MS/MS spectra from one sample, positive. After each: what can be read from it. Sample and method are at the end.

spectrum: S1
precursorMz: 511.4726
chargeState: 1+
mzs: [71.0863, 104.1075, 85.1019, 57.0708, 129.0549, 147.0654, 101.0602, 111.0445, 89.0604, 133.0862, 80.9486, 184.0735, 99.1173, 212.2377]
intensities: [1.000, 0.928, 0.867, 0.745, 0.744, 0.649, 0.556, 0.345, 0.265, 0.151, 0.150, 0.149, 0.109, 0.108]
Composition C32H63O4+; not identified further. Class: Fatty Acyls. tR 5.8 min.
Annotated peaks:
- 57.0708 C4H9+
- 71.0863 C5H11+
- 85.1019 C6H13+
- 99.1173 C7H15+
- 101.0602 C5H9O2+
- 111.0445 C6H7O2+
- 129.0549 C6H9O3+
- 147.0654 C6H11O4+

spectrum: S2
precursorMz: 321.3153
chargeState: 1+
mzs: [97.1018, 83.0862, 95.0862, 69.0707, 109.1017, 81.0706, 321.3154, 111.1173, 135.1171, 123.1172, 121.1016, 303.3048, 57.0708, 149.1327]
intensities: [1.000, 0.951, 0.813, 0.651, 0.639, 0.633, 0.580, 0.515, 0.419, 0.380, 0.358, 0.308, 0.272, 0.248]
Composition C22H41O+; not identified further. Class: Fatty Acyls. tR 5.8 min.
Annotated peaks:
- 57.0708 C4H9+
- 69.0707 C5H9+
- 81.0706 C6H9+
- 83.0862 C6H11+
- 95.0862 C7H11+
- 97.1018 C7H13+
- 109.1017 C8H13+
- 111.1173 C8H15+
- 121.1016 C9H13+
- 135.1171 C10H15+
- 149.1327 C11H17+
- 303.3048 C22H39+
- 321.3154 C22H41O+ (precursor)

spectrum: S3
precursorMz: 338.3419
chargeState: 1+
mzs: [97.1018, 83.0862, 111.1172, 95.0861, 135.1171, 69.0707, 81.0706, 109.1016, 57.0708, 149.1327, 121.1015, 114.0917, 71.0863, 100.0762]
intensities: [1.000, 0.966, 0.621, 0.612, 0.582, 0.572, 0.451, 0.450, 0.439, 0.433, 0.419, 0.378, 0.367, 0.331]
Composition C22H44NO+; not identified further. Class: Fatty Acyls. tR 5.8 min.
Annotated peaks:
- 57.0708 C4H9+
- 69.0707 C5H9+
- 71.0863 C5H11+
- 81.0706 C6H9+
- 83.0862 C6H11+
- 95.0861 C7H11+
- 97.1018 C7H13+
- 100.0762 C5H10NO+
- 109.1016 C8H13+
- 111.1172 C8H15+
- 114.0917 C6H12NO+
- 121.1015 C9H13+
- 135.1171 C10H15+
- 149.1327 C11H17+

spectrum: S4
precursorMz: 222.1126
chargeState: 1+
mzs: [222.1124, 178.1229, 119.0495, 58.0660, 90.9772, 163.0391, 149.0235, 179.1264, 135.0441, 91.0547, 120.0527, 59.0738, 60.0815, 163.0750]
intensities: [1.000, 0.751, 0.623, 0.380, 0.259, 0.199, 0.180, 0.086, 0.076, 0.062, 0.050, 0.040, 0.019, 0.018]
Composition C12H16NO3+; not identified further. tR 5.9 min.
Annotated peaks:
- 58.0660 C3H8N+
- 91.0547 C7H7+
- 119.0495 C8H7O+
- 135.0441 C8H7O2+
- 149.0235 C8H5O3+
- 163.0391 C9H7O3+
- 178.1229 C11H16NO+
- 222.1124 C12H16NO3+ (precursor)
Chance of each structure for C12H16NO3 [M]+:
- 9% C[N+](C)(C)CC(=O)c1ccc(C(=O)O)cc1 (in silico)
- 7% C[N+](C)(C)C(C(=O)O)C(=O)c1ccccc1 (in silico)
- 84% not listed

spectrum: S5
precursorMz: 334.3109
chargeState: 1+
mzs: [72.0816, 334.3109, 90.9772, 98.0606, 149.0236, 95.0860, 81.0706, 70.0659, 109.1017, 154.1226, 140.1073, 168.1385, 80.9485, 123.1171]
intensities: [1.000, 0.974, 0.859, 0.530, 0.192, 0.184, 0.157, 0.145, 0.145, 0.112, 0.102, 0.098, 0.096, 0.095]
Composition C22H40NO+; not identified further. Class: Pyrrolidines. tR 5.9 min.
Annotated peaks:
- 70.0659 C4H8N+
- 72.0816 C4H10N+
- 81.0706 C6H9+
- 95.0860 C7H11+
- 98.0606 C5H8NO+
- 109.1017 C8H13+
- 140.1073 C8H14NO+
- 154.1226 C9H16NO+
- 168.1385 C10H18NO+
- 334.3109 C22H40NO+ (precursor)

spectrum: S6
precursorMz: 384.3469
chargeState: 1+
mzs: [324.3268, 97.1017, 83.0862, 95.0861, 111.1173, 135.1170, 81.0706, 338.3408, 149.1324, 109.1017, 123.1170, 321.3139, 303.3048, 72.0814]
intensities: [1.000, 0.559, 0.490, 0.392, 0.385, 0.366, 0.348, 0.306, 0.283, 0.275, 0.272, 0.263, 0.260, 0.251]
Composition C23H46NO3+; not identified further. tR 6.0 min.
Annotated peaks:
- 72.0814 C4H10N+
- 81.0706 C6H9+
- 83.0862 C6H11+
- 95.0861 C7H11+
- 97.1017 C7H13+
- 109.1017 C8H13+
- 111.1173 C8H15+
- 135.1170 C10H15+
- 149.1324 C11H17+
- 303.3048 C22H39+
- 324.3268 C21H42NO+

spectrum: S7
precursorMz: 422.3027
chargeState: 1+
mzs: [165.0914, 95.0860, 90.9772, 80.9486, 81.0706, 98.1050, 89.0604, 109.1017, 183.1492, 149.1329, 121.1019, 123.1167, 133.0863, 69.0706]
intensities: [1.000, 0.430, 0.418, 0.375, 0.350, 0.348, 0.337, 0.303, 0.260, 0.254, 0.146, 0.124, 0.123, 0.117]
Composition C23H45KNO3+; not identified further. This ion alone may not settle the call. tR 6.0 min.
Annotated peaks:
- 69.0706 C5H9+
- 81.0706 C6H9+
- 95.0860 C7H11+
- 109.1017 C8H13+
- 121.1019 C9H13+
- 149.1329 C11H17+
- 165.0914 C10H13O2+

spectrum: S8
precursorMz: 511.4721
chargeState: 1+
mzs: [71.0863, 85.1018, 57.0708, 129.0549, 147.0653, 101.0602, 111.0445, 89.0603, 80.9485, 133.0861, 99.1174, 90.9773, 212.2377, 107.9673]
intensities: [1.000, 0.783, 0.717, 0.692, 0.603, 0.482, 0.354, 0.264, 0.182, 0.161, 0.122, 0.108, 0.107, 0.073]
Composition C32H63O4+; not identified further. Class: Fatty Acyls. tR 6.0 min.
Annotated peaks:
- 57.0708 C4H9+
- 71.0863 C5H11+
- 85.1018 C6H13+
- 99.1174 C7H15+
- 101.0602 C5H9O2+
- 111.0445 C6H7O2+
- 129.0549 C6H9O3+
- 147.0653 C6H11O4+

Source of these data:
Species: Mus musculus
MS platform: Q Exactive Plus
Study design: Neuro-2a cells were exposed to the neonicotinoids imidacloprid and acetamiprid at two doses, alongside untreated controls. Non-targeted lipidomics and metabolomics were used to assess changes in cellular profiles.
Material: cells
Strain: Neuro-2a
Treatment: untreated control
Dose: 0
Data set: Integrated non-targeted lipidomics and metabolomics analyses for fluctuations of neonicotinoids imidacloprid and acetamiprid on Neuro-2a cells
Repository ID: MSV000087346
